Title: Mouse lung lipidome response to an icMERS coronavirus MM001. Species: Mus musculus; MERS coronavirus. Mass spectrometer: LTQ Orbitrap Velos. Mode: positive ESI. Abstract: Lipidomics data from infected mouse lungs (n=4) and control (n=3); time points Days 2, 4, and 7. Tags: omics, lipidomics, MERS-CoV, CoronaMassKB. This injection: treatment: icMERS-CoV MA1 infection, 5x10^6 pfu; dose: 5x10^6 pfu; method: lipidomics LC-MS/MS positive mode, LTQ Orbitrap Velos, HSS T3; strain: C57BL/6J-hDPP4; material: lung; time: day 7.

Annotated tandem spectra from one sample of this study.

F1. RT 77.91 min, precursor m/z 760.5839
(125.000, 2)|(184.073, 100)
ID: C42H83NO8P+; most likely C42H82NO8P as [M+H]+. No structure assigned. Class: Glycerophospholipids. Estimated probability 0.96.
Assigned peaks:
  184.073 = C5H15NO4P+

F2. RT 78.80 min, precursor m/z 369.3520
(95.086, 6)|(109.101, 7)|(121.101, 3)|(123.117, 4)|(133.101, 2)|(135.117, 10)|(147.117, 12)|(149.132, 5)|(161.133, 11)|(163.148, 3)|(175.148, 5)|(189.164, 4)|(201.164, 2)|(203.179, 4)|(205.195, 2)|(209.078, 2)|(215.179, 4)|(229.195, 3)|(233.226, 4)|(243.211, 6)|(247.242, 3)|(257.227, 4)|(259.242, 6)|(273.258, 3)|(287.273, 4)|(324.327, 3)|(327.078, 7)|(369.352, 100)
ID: The ion is C27H45+. Class: Steroids and steroid derivatives. Estimated probability 1.00.
Assigned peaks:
  95.086 = C7H11+
  109.101 = C8H13+
  121.101 = C9H13+
  123.117 = C9H15+
  133.101 = C10H13+
  135.117 = C10H15+
  147.117 = C11H15+
  149.132 = C11H17+
  161.133 = C12H17+
  163.148 = C12H19+
  175.148 = C13H19+ (loss of C14H26)
  189.164 = C14H21+ (loss of C13H24)
  201.164 = C15H21+ (loss of C12H24)
  203.179 = C15H23+ (loss of C12H22)
  205.195 = C15H25+ (loss of C12H20)
  215.179 = C16H23+ (loss of C11H22)
  229.195 = C17H25+ (loss of C10H20)
  233.226 = C17H29+ (loss of C10H16)
  243.211 = C18H27+ (loss of C9H18)
  247.242 = C18H31+ (loss of C9H14)
  257.227 = C19H29+ (loss of C8H16)
  259.242 = C19H31+ (loss of C8H14)
  273.258 = C20H33+ (loss of C7H12)
  287.273 = C21H35+ (loss of C6H10)
  369.352 = C27H45+ precursor

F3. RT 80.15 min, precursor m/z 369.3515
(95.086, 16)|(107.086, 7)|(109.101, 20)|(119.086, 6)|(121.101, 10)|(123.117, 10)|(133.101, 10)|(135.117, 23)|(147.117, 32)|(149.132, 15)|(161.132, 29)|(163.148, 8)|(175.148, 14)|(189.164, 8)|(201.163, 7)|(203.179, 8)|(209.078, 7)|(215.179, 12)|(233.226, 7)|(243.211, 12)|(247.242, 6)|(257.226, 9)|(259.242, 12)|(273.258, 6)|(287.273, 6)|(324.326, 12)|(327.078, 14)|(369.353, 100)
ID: The ion is C27H45+. Class: Steroids and steroid derivatives. Estimated probability 1.00.
Assigned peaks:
  95.086 = C7H11+
  107.086 = C8H11+
  109.101 = C8H13+
  119.086 = C9H11+
  121.101 = C9H13+
  123.117 = C9H15+
  133.101 = C10H13+
  135.117 = C10H15+
  147.117 = C11H15+
  149.132 = C11H17+
  161.132 = C12H17+
  163.148 = C12H19+
  175.148 = C13H19+ (loss of C14H26)
  189.164 = C14H21+ (loss of C13H24)
  201.163 = C15H21+ (loss of C12H24)
  203.179 = C15H23+ (loss of C12H22)
  215.179 = C16H23+ (loss of C11H22)
  233.226 = C17H29+ (loss of C10H16)
  243.211 = C18H27+ (loss of C9H18)
  247.242 = C18H31+ (loss of C9H14)
  257.226 = C19H29+ (loss of C8H16)
  259.242 = C19H31+ (loss of C8H14)
  273.258 = C20H33+ (loss of C7H12)
  287.273 = C21H35+ (loss of C6H10)
  369.353 = C27H45+ precursor

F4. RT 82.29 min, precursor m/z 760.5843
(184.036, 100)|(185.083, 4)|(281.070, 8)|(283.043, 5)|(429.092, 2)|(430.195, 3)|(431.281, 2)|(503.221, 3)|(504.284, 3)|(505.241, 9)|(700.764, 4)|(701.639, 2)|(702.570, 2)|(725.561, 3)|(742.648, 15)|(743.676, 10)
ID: The ion is C42H83NO8P+. Class: Glycerophospholipids. Estimated probability 0.96.
Assigned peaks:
  184.036 = C8H8O5+•

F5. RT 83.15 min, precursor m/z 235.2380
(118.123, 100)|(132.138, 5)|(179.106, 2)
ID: The ion is C12H31N2O2+. Estimated probability 0.97.
Assigned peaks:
  118.123 = C6H16NO+ (loss of C6H15NO)
  132.138 = C7H18NO+ (loss of C5H13NO)

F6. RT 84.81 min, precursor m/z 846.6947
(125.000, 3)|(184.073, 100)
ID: C48H97NO8P+; most likely C48H96NO8P as [M+H]+. No structure assigned. Class: Glycerophospholipids. Estimated probability 0.98.
Assigned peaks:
  184.073 = C5H15NO4P+

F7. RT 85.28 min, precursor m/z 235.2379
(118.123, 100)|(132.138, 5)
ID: The ion is C12H31N2O2+. Estimated probability 0.97.
Assigned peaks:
  118.123 = C6H16NO+ (loss of C6H15NO)
  132.138 = C7H18NO+ (loss of C5H13NO)

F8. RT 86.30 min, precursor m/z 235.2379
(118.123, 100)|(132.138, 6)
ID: The ion is C12H31N2O2+. Estimated probability 0.97.
Assigned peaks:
  118.123 = C6H16NO+ (loss of C6H15NO)
  132.138 = C7H18NO+ (loss of C5H13NO)

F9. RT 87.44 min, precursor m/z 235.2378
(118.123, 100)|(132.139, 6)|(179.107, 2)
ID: The ion is C12H31N2O2+. Estimated probability 0.97.
Assigned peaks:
  118.123 = C6H16NO+ (loss of C6H15NO)
  132.139 = C7H18NO+ (loss of C5H13NO)

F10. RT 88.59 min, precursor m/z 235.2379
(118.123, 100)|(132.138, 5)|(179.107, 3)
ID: The ion is C12H31N2O2+. Estimated probability 0.97.
Assigned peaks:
  118.123 = C6H16NO+ (loss of C6H15NO)
  132.138 = C7H18NO+ (loss of C5H13NO)

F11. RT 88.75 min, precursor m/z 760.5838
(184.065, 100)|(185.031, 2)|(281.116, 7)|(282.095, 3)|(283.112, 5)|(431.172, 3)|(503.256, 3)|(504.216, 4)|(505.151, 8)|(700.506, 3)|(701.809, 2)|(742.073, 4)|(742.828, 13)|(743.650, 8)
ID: The ion is C42H83NO8P+. Class: Glycerophospholipids. Estimated probability 0.93.

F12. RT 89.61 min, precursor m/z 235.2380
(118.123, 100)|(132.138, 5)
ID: The ion is C12H31N2O2+. Estimated probability 0.97.
Assigned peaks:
  118.123 = C6H16NO+ (loss of C6H15NO)
  132.138 = C7H18NO+ (loss of C5H13NO)
